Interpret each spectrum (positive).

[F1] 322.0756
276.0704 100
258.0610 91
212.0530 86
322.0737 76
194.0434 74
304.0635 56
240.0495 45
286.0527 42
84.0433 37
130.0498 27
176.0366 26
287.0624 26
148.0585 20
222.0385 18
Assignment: Ion C11H16NO10+, likely [M+H]+ of C11H15NO10; structure open. Likely class: Carboxylic acids and derivatives. Retention time: 0.4 min.
Ranked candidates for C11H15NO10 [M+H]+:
- 37% O=C(O)CCC(NC(=O)CC(O)(CC(=O)O)C(=O)O)C(=O)O
- 11% O=C(O)CCC(NC(=O)C(O)(CC(=O)O)CC(=O)O)C(=O)O
- 6% NC(CCC(=O)O)C(=O)OC(CC(=O)O)(CC(=O)O)C(=O)O
- 46% not listed
Annotated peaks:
- 84.0433: C4H6NO+
- 130.0498: C5H8NO3+
- 194.0434: C9H8NO4+
- 212.0530: C9H10NO5+
- 222.0385: C10H8NO5+
- 240.0495: C10H10NO6+ loss of CH6O4
- 258.0610: C10H12NO7+ loss of CH2O2 + H2O
- 276.0704: C10H14NO8+ loss of CH2O2
- 286.0527: C11H12NO8+ loss of 2 H2O
- 287.0624: C11H13NO8+•
- 304.0635: C11H14NO9+ loss of H2O
- 322.0737: C11H16NO10+ precursor

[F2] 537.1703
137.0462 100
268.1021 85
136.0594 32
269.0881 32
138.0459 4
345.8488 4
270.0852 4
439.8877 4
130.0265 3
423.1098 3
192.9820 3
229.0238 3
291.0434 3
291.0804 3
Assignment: The ion is C20H25N8O10+. Likely class: Purine nucleosides. Retention time: 1.1 min.
Ranked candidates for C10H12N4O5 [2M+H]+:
- 30% Inosine, O=c1nc[nH]c2c1ncn2C1OC(CO)C(O)C1O
- 70% not listed
Annotated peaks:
- 136.0594: C4H10NO4+
- 137.0462: C7H7NO2+•

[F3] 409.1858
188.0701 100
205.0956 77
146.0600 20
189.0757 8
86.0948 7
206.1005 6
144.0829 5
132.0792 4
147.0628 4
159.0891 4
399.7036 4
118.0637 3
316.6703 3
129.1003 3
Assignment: The ion is C22H25N4O4+. Likely class: Indoles and derivatives. Retention time: 1.7 min.
Annotated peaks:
- 132.0792: C9H10N+
- 146.0600: C9H8NO+
- 188.0701: C11H10NO2+
- 205.0956: C11H13N2O2+

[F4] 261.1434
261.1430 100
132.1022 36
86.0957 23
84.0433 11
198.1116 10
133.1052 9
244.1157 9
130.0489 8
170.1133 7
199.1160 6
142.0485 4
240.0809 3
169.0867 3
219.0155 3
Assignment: Ion C11H21N2O5+, likely [M+H]+ of C11H20N2O5; structure open. Likely class: Carboxylic acids and derivatives. Retention time: 1.8 min.
Ranked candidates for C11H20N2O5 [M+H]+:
- 30% gamma-Glutamylleucine, CC(C)CC(NC(=O)CCC(N)C(=O)O)C(=O)O
- 14% gamma-Glu-Ile, CCC(C)C(NC(=O)CCC(N)C(=O)O)C(=O)O
- 56% not listed
Annotated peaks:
- 84.0433: C4H6NO+
- 86.0957: C5H12N+
- 130.0489: C5H8NO3+
- 132.1022: C6H14NO2+
- 142.0485: C6H8NO3+
- 198.1116: C10H16NO3+ loss of CH5NO2
- 244.1157: C11H18NO5+ loss of NH3
- 261.1430: C11H21N2O5+ precursor

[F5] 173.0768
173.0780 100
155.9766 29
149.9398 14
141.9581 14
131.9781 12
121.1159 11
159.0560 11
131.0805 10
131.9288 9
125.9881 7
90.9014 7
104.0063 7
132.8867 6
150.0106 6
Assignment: Not annotated. Retention time: 2.5 min.

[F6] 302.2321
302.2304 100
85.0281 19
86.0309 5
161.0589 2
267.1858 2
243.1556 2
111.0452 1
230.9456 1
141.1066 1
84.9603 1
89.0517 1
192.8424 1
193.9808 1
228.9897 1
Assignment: The ion is C16H32NO4+. Likely class: Fatty Acyls. Retention time: 2.7 min.
Annotated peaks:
- 85.0281: C4H5O2+
- 302.2304: C16H32NO4+ precursor

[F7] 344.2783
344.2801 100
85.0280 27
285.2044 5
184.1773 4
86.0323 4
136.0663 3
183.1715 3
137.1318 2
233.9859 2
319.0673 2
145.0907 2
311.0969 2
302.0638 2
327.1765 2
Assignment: The ion is C19H38NO4+. Likely class: Fatty Acyls. Retention time: 3.3 min.
Annotated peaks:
- 85.0280: C4H5O2+
- 137.1318: C10H17+
- 285.2044: C16H29O4+ loss of C3H9N
- 344.2801: C19H38NO4+ precursor

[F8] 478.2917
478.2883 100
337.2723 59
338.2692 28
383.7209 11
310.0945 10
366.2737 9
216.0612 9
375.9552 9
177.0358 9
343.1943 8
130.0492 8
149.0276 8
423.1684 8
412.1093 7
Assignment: Lipid: LPE 18:2 (C23H44NO7P, [M+H]+). Retention time: 4.0 min.
Annotated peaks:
- 130.0492: C5H8NO3+
- 216.0612: C5H15NO6P+
- 337.2723: C21H37O3+
- 338.2692: C20H36NO3+
- 366.2737: C18H41NO4P+
- 478.2883: C23H45NO7P+ precursor

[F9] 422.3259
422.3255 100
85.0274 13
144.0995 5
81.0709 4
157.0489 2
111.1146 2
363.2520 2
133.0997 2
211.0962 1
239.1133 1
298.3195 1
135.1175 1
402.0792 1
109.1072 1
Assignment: The ion is C25H44NO4+. Likely class: Fatty Acyls. Retention time: 4.1 min.
Annotated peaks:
- 85.0274: C4H5O2+
- 133.0997: C10H13+
- 157.0489: C7H9O4+
- 211.0962: C11H15O4+
- 363.2520: C22H35O4+ loss of C3H9N
- 422.3255: C25H44NO4+ precursor

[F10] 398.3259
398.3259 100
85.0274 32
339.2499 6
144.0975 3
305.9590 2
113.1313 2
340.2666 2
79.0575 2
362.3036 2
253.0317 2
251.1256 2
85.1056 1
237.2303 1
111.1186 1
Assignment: The ion is C23H44NO4+. Likely class: Fatty Acyls. Retention time: 4.1 min.
Annotated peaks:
- 85.0274: C4H5O2+
- 113.1313: C8H17+
- 339.2499: C20H35O4+ loss of C3H9N
- 362.3036: C23H40NO2+ loss of 2 H2O
- 398.3259: C23H44NO4+ precursor

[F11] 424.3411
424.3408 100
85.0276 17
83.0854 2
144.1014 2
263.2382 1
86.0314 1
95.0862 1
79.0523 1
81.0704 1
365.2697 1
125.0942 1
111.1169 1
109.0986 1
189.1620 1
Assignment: acylcarnitine; CAR 18:2; C25H45NO4; [M+H]+. The chain is known only by its carbons and double bonds. Retention time: 4.4 min.
Annotated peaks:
- 81.0704: C6H9+
- 83.0854: C6H11+
- 85.0276: C4H5O2+
- 111.1169: C8H15+
- 144.1014: C7H14NO2+
- 424.3408: C25H46NO4+ precursor

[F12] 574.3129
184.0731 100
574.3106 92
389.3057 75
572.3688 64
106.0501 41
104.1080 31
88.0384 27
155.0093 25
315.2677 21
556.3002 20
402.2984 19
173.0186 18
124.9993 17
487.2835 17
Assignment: [M+H]+ of LPS 22:4, C28H48NO9P. Retention time: 4.8 min.
Annotated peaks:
- 88.0384: C3H6NO2+
- 106.0501: C3H8NO3+
- 124.9993: C2H6O4P+
- 155.0093: C3H8O5P+
- 184.0731: C5H15NO4P+
- 315.2677: C22H35O+
- 389.3057: C25H41O3+
- 402.2984: C25H40NO3+
- 556.3002: C28H47NO8P+ loss of H2O
- 574.3106: C28H49NO9P+ precursor

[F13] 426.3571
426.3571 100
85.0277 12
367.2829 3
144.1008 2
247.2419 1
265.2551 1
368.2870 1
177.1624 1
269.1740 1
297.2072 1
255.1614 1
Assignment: The ion is C25H48NO4+. Likely class: Fatty Acyls. Retention time: 5.0 min.
Annotated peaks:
- 85.0277: C4H5O2+
- 144.1008: C7H14NO2+
- 177.1624: C13H21+
- 247.2419: C18H31+
- 269.1740: C15H25O4+
- 367.2829: C22H39O4+ loss of C3H9N
- 426.3571: C25H48NO4+ precursor

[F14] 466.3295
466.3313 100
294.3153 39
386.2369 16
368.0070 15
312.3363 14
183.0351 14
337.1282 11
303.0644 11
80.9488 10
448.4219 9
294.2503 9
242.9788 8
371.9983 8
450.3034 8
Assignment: Unassigned. Retention time: 5.6 min.

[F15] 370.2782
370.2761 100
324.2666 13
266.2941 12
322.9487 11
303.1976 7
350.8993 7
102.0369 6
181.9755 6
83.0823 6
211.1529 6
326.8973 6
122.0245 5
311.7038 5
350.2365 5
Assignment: No annotation. Retention time: 6.0 min.

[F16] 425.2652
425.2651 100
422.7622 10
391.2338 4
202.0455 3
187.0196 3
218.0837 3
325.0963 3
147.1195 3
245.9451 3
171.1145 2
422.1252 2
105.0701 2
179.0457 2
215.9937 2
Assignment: Unknown. Retention time: 6.1 min.

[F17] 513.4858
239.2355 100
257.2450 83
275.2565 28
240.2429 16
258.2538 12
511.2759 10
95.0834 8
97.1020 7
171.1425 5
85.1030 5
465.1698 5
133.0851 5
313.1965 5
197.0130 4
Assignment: The ion is C32H65O4+. Retention time: 7.7 min.
Annotated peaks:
- 239.2355: C16H31O+
- 257.2450: C16H33O2+
- 275.2565: C16H35O3+

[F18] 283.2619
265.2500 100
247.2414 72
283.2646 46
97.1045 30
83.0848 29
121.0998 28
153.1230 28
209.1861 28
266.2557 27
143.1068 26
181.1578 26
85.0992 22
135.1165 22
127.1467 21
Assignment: The ion is C18H35O2+. Retention time: 8.0 min.
Annotated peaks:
- 83.0848: C6H11+
- 121.0998: C9H13+
- 127.1467: C9H19+
- 135.1165: C10H15+
- 143.1068: C8H15O2+
- 181.1578: C12H21O+
- 247.2414: C18H31+ loss of 2 H2O
- 265.2500: C18H33O+ loss of H2O
- 283.2646: C18H35O2+ precursor

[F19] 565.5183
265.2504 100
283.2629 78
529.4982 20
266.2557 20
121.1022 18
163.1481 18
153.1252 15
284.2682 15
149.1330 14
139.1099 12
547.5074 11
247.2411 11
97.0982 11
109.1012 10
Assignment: The ion is C36H69O4+. Likely class: Fatty Acyls. Retention time: 8.0 min.
Annotated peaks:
- 109.1012: C8H13+
- 163.1481: C12H19+
- 247.2411: C18H31+
- 265.2504: C18H33O+
- 283.2629: C18H35O2+
- 529.4982: C36H65O2+ loss of 2 H2O
- 547.5074: C36H67O3+ loss of H2O

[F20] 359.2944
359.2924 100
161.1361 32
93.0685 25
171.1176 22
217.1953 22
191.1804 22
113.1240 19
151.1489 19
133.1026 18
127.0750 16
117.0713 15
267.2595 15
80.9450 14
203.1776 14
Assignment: Unassigned. Retention time: 8.4 min.

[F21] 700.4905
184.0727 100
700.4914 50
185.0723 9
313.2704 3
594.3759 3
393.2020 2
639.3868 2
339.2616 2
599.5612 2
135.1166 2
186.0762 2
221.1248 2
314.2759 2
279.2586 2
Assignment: PC 30:3, C38H70NO8P, [M+H]+; phosphatidylcholine by its class-specific fragments. Retention time: 9.1 min.
Annotated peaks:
- 184.0727: C5H15NO4P+
- 700.4914: C38H71NO8P+ precursor

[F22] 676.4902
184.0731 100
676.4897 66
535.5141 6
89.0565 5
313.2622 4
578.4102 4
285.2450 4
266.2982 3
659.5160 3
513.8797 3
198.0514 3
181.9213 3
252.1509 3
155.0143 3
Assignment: Fragments are those of a phosphatidylcholine. Mass fits PC 28:1, C36H70NO8P, as [M+H]+. Retention time: 9.3 min.
Annotated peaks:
- 184.0731: C5H15NO4P+
- 676.4897: C36H71NO8P+ precursor

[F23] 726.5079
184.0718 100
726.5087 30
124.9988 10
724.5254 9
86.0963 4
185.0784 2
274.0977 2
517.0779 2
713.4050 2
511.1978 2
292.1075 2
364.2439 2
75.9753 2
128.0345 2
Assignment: PC 32:4, C40H72NO8P, [M+H]+; phosphatidylcholine by its class-specific fragments. Retention time: 9.3 min.
Annotated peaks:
- 124.9988: C2H6O4P+
- 184.0718: C5H15NO4P+
- 726.5087: C40H73NO8P+ precursor

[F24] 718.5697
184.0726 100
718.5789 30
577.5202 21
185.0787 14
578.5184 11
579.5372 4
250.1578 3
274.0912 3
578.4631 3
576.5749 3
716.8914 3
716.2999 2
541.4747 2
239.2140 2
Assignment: Lipid: PC O-32:1 (C40H80NO7P, [M+H]+). Retention time: 9.4 min.
Annotated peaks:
- 184.0726: C5H15NO4P+
- 718.5789: C40H81NO7P+ precursor

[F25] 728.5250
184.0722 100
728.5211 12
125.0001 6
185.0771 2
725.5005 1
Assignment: Ion C40H75NO8P+, likely [M+H]+ of C40H74NO8P; structure open. Likely class: Glycerophospholipids. Retention time: 9.8 min.
Annotated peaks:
- 125.0001: C2H6O4P+
- 184.0722: C5H15NO4P+

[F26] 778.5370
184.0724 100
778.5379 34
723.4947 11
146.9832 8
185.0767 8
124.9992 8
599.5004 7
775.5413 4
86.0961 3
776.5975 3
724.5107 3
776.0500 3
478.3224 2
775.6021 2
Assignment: Ion C44H77NO8P+, likely [M+H]+ of C44H76NO8P; structure open. Likely class: Glycerophospholipids. Retention time: 10.0 min.
Annotated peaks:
- 124.9992: C2H6O4P+
- 146.9832: C4H4O4P+
- 184.0724: C5H15NO4P+
- 599.5004: C39H67O4+
- 723.4947: C41H72O8P+ loss of C3H5N
- 778.5379: C44H77NO8P+ precursor

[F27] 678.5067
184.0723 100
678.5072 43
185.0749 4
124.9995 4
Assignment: Ion C36H73NO8P+, likely [M+H]+ of C36H72NO8P; structure open. Likely class: Glycerophospholipids. Retention time: 10.0 min.
Annotated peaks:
- 184.0723: C5H15NO4P+
- 678.5072: C36H73NO8P+ precursor

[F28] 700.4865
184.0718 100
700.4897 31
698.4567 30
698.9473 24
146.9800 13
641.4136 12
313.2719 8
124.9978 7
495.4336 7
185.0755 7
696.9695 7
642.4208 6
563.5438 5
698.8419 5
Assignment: The ion is C36H72NNaO8P+. Likely class: Glycerophospholipids. Retention time: 10.2 min.
Annotated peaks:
- 313.2719: C19H37O3+
- 495.4336: C29H60NaO4+
- 641.4136: C33H63NaO8P+ loss of C3H9N
- 700.4897: C36H72NNaO8P+ precursor

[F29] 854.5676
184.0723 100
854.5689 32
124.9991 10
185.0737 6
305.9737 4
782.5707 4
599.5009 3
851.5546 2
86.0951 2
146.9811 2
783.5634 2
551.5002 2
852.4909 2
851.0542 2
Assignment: [M+H]+ of PC 42:10, C50H80NO8P. Retention time: 10.3 min.
Annotated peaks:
- 124.9991: C2H6O4P+
- 184.0723: C5H15NO4P+
- 854.5689: C50H81NO8P+ precursor

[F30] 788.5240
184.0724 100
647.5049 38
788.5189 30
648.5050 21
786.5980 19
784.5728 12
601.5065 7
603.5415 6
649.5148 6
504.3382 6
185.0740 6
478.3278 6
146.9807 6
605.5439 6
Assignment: The ion is C45H75NO8P+. Likely class: Glycerophospholipids. Retention time: 10.4 min.
Annotated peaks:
- 184.0724: C5H15NO4P+
- 649.5148: C43H69O4+
- 788.5189: C45H75NO8P+ precursor

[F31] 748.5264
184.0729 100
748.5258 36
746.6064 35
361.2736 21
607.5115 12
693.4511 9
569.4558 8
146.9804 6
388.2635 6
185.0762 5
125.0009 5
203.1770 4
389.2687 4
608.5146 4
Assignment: The ion is C43H75NO7P+. Likely class: Glycerophospholipids. Retention time: 10.9 min.
Annotated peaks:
- 184.0729: C5H15NO4P+
- 361.2736: C23H37O3+
- 388.2635: C27H34NO+
- 389.2687: C24H37O4+
- 569.4558: C37H61O4+
- 748.5258: C43H75NO7P+ precursor

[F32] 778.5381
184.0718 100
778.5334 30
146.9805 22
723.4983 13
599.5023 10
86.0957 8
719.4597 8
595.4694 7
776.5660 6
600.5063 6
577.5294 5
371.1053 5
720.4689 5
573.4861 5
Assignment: [M+H]+ of PC 36:6, C44H76NO8P. Retention time: 11.2 min.
Annotated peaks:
- 86.0957: C5H12N+
- 184.0718: C5H15NO4P+
- 573.4861: C37H65O4+
- 599.5023: C39H67O4+
- 600.5063: C35H71NO4P+
- 719.4597: C41H68O8P+ loss of C3H9N
- 723.4983: C44H70NO5P+•
- 778.5334: C44H77NO8P+ precursor

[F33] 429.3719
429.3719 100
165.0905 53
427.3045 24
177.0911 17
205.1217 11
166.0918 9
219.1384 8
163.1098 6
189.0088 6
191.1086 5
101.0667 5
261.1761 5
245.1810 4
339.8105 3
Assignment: The ion is C29H49O2+. Retention time: 11.3 min.
Annotated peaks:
- 165.0905: C10H13O2+
- 177.0911: C11H13O2+
- 205.1217: C13H17O2+
- 429.3719: C29H49O2+ precursor

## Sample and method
Organism: Mus musculus
Mass spectrometer: maXis
Health: autism spectrum disorder model
Project: CalTech murine model autism study 1st set
Repository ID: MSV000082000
